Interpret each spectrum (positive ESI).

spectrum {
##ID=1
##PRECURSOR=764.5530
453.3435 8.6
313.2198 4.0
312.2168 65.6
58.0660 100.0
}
No confident match or formula. CE 27.5.

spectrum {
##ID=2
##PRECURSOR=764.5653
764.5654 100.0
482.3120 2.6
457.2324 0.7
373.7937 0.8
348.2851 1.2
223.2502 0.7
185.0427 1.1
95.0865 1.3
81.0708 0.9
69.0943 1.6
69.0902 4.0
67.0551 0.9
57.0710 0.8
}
Not annotated. CE 27.5.

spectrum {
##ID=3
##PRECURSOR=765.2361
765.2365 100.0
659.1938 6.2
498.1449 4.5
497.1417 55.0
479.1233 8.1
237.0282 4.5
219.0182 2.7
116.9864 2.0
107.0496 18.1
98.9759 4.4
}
Not annotated. CE 27.5.

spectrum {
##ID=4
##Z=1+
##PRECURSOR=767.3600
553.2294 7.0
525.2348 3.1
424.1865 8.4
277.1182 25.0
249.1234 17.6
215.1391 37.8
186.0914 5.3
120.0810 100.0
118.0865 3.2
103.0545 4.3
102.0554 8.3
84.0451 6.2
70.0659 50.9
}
Ion C38H51N6O11+, likely [M+H]+ of C38H50N6O11; structure open. Class: Carboxylic acids and derivatives. (p = 0.98). CE 27.5.
Ranked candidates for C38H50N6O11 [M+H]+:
- CC(C)C(NC(=O)C1CCCN1C(=O)C(CCC(=O)O)NC(=O)C(Cc1ccccc1)NC(=O)C(CCC(=O)O)NC(=O)C(N)Cc1ccccc1)C(=O)O (in silico) (0.18)
- something else (0.82)
Peak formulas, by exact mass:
- 553.2294 C28H33N4O8+
- 277.1182 C14H17N2O4+
- 249.1234 C13H17N2O3+
- 215.1391 C10H19N2O3+
- 186.0914 C12H12NO+
- 120.0810 C8H10N+
- 103.0545 C8H7+
- 102.0554 C4H8NO2+
- 84.0451 C4H6NO+
- 70.0659 C4H8N+

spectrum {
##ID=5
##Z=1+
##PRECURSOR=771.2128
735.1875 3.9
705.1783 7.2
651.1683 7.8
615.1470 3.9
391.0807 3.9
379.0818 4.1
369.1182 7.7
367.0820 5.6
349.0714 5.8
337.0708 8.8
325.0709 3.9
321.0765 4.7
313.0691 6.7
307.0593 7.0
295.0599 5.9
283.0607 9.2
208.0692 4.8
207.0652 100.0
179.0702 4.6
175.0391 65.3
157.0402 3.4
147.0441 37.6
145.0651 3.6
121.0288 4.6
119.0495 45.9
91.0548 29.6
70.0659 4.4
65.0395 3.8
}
Composition C37H39O18+; not identified further. Class: Flavonoids. (p = 0.99). CE 27.5.
Peak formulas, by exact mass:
- 379.0818 C21H15O7+
- 369.1182 C17H21O9+
- 367.0820 C20H15O7+
- 349.0714 C20H13O6+
- 337.0708 C19H13O6+
- 321.0765 C19H13O5+
- 295.0599 C17H11O5+
- 283.0607 C16H11O5+
- 207.0652 C11H11O4+
- 179.0702 C10H11O3+
- 175.0391 C10H7O3+
- 147.0441 C9H7O2+
- 121.0288 C7H5O2+
- 119.0495 C8H7O+
- 91.0548 C7H7+

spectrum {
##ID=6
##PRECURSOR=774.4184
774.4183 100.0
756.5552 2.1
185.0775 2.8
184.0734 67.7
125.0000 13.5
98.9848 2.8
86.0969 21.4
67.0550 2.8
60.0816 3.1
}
Not annotated. CE 27.5.

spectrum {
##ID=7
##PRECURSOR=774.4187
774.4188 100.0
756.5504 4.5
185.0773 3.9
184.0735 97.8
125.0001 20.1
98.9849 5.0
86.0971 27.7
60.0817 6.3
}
Unassigned. CE 27.5.

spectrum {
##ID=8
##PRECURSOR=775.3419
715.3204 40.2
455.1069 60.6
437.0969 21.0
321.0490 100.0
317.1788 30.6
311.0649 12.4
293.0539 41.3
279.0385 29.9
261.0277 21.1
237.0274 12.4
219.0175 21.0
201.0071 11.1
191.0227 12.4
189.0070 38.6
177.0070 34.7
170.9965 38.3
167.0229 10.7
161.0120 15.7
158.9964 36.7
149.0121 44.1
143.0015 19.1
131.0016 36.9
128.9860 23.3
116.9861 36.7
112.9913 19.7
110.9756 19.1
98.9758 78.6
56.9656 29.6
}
Not annotated. CE 27.5.

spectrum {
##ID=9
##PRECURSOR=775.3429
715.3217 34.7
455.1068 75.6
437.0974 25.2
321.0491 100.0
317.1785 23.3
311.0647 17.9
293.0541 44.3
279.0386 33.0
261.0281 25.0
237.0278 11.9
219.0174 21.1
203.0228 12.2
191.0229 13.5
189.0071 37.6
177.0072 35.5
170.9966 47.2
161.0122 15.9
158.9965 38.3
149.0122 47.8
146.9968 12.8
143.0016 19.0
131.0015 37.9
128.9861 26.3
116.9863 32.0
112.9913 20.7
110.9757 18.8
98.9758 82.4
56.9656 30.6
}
Unknown. CE 27.5.

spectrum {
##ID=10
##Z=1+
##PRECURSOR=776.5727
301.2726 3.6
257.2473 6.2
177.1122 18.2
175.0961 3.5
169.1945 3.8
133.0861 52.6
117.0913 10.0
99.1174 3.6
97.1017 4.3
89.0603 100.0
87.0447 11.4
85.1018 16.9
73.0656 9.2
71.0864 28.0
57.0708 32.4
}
Ion C38H82NO14+, likely [M+NH4]+ of C38H78O14; structure open. Class: Organooxygen compounds. (p = 0.93). CE 27.5.
Ranked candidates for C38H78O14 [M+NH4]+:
- CCCCCCCCCCCCOCCOCCOCCOCCOCCOCCOCCOCCOCCOCCOCCOCCOCCO (0.47)
- something else (0.53)
Peak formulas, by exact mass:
- 257.2473 C16H33O2+
- 177.1122 C8H17O4+
- 133.0861 C6H13O3+
- 117.0913 C6H13O2+
- 97.1017 C7H13+
- 89.0603 C4H9O2+
- 87.0447 C4H7O2+
- 85.1018 C6H13+
- 73.0656 C4H9O+
- 71.0864 C5H11+
- 57.0708 C4H9+

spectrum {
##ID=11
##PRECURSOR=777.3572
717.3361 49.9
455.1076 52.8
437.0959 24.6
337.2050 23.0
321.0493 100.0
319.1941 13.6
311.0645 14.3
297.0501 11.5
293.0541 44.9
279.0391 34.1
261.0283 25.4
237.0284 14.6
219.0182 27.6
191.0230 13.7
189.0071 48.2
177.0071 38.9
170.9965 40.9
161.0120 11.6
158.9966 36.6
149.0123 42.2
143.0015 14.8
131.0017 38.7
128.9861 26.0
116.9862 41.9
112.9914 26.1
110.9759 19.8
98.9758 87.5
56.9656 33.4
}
Unassigned. CE 27.5.

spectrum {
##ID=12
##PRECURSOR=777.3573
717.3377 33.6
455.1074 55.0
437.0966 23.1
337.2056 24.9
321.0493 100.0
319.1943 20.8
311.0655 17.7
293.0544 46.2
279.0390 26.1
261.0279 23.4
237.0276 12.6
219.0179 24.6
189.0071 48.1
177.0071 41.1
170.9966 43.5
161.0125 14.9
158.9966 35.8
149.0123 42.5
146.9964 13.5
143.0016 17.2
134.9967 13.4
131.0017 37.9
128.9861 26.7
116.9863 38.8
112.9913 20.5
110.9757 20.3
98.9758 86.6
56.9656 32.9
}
Unassigned. CE 27.5.

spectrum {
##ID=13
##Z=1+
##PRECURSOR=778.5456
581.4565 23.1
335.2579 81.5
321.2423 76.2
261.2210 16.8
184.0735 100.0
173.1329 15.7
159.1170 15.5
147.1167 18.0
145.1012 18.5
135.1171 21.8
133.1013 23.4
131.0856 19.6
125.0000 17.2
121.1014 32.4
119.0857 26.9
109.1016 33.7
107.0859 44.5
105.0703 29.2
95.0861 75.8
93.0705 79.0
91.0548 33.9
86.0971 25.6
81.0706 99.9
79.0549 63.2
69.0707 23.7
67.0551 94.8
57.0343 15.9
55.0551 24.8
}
Formula only (level 4): ion C44H76NO10+; adduct uncertain. CE 27.5.
Peak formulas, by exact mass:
- 581.4565 C38H61O4+
- 335.2579 C21H35O3+
- 321.2423 C20H33O3+
- 261.2210 C18H29O+
- 184.0735 C9H12O4+•
- 173.1329 C13H17+
- 159.1170 C12H15+
- 147.1167 C11H15+
- 145.1012 C11H13+
- 135.1171 C10H15+
- 133.1013 C10H13+
- 131.0856 C10H11+
- 121.1014 C9H13+
- 119.0857 C9H11+
- 109.1016 C8H13+
- 107.0859 C8H11+
- 105.0703 C8H9+
- 95.0861 C7H11+
- 93.0705 C7H9+
- 91.0548 C7H7+
- 86.0971 C5H12N+
- 81.0706 C6H9+
- 79.0549 C6H7+
- 69.0707 C5H9+
- 67.0551 C5H7+
- 57.0343 C3H5O+
- 55.0551 C4H7+

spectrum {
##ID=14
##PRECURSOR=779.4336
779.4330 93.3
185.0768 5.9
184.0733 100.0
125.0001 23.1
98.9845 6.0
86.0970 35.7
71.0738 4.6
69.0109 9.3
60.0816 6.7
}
Unknown. CE 27.5.

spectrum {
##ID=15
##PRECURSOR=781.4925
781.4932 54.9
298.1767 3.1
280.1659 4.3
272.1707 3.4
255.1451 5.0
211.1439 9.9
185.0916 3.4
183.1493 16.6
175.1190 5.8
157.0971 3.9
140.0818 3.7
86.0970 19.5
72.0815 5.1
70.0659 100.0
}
Unknown. CE 27.5.

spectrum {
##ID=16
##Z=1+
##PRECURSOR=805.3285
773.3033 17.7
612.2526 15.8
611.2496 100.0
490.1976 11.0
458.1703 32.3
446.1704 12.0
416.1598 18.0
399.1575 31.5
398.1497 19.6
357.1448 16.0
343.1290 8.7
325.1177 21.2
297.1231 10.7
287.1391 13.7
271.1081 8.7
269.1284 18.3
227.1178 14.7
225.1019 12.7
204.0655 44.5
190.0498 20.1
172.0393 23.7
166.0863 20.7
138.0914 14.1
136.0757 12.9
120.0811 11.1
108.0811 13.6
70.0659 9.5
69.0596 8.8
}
[M+H]+ of C41H48N4O13. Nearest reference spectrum Ep-PxB-5, C=CC1=C(C)C(=Cc2[nH]c(C3c4[nH]c(Cc5[nH]c(C=O)c(C)c5CCOC5OC(CO)C(O)C(O)C5O)c(C)c4C(=O)C3C(=O)OC)c(CCC(=O)O)c2C)NC1=O; the fit is partial, so an isomer is as likely. CE 27.5.
Peak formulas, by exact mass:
- 773.3033 C40H45N4O12+ (CH4O lost)
- 490.1976 C27H28N3O6+
- 458.1703 C23H26N2O8+•
- 446.1704 C22H26N2O8+•
- 416.1598 C21H24N2O7+•
- 399.1575 C24H21N3O3+•
- 398.1497 C24H20N3O3+
- 357.1448 C19H21N2O5+
- 297.1231 C17H17N2O3+
- 287.1391 C16H19N2O3+
- 271.1081 C15H15N2O3+
- 269.1284 C16H17N2O2+
- 227.1178 C14H15N2O+
- 204.0655 C11H10NO3+
- 190.0498 C10H8NO3+
- 166.0863 C9H12NO2+
- 138.0914 C8H12NO+
- 136.0757 C8H10NO+

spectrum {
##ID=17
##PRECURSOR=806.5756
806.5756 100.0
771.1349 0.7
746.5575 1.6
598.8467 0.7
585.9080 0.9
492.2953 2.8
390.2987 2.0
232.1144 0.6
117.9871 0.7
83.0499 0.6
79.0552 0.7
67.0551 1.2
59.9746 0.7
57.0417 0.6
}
Unassigned. CE 27.5.

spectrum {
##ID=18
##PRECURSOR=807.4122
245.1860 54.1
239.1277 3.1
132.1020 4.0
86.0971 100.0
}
No confident match or formula. CE 27.5.

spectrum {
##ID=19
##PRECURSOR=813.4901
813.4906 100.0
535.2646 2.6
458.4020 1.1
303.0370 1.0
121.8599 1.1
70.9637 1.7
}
No confident match or formula. CE 27.5.

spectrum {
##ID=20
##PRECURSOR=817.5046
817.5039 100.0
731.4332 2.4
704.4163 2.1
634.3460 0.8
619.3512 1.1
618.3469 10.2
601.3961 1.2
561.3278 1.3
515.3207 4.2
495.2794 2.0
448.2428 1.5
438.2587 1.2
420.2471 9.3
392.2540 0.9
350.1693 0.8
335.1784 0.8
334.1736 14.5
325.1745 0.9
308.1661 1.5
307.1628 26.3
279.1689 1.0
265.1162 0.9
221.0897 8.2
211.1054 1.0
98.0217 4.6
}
Unassigned. CE 27.5.
